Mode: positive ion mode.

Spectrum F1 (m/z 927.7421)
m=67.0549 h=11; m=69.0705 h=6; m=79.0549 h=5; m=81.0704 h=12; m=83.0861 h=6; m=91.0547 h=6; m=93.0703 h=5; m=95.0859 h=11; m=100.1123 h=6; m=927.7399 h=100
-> Likely formula C59H100O6 ([M+Na]+, ion C59H100NaO6+). Estimated probability 0.95. Elutes at 1091 s.
Fragment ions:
927.7399 C59H100NaO6+ (precursor)
95.0859 C7H11+
93.0703 C7H9+
91.0547 C7H7+
83.0861 C6H11+
81.0704 C6H9+
79.0549 C6H7+
69.0705 C5H9+
67.0549 C5H7+

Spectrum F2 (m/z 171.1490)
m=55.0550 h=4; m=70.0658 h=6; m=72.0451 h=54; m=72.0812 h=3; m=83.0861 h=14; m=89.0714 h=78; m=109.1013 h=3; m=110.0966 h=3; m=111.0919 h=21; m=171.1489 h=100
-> Likely formula C9H18N2O ([M+H]+, ion C9H19N2O+). Estimated probability 0.92. Elutes at 1093 s.
Ranked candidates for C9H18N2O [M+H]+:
3-Cyclohexyl-1,1-dimethylurea, CN(C)C(=O)NC1CCCCC1, p=0.28
something else, p=0.72
Fragment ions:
171.1489 C9H19N2O+ (precursor)
111.0919 C6H11N2+ (loss of C3H8O)
89.0714 C3H9N2O+ (loss of C6H10)
83.0861 C6H11+ (loss of C3H8N2O)
72.0812 C4H10N+ (loss of C5H9NO)
72.0451 C3H6NO+ (loss of C6H13N)
70.0658 C4H8N+
55.0550 C4H7+

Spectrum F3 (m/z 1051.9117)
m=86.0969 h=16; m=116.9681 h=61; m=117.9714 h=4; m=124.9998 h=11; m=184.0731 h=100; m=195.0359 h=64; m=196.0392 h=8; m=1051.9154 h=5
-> Unassigned. Elutes at 1094 s.

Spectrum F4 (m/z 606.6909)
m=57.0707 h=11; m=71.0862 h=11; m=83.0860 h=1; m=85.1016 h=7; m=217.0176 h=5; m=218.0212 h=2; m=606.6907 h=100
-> Ion formula C42H88N+; adduct and structure open. Estimated probability 0.99. Elutes at 1089 s.
Fragment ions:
606.6907 C42H88N+ (precursor)
85.1016 C6H13+
83.0860 C6H11+
71.0862 C5H11+
57.0707 C4H9+

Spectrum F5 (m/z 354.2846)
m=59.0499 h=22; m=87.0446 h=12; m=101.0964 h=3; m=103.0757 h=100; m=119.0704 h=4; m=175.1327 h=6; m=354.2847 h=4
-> Likely formula C17H36O6 ([M+NH4]+, ion C17H40NO6+). Estimated probability 0.95. Elutes at 1089 s.
Ranked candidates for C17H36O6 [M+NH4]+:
CCCCOCCOCCOCOCCOCCOCCCC, p=0.42
something else, p=0.58
Fragment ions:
354.2847 C17H40NO6+ (precursor)
175.1327 C9H19O3+
103.0757 C5H11O2+
87.0446 C4H7O2+
59.0499 C3H7O+

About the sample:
Organism or sample type: Homo sapiens
Acquired on: Q-Exactive MS
Study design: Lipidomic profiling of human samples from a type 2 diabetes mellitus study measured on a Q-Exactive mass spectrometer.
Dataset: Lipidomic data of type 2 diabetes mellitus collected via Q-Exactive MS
Tags: metabolomics
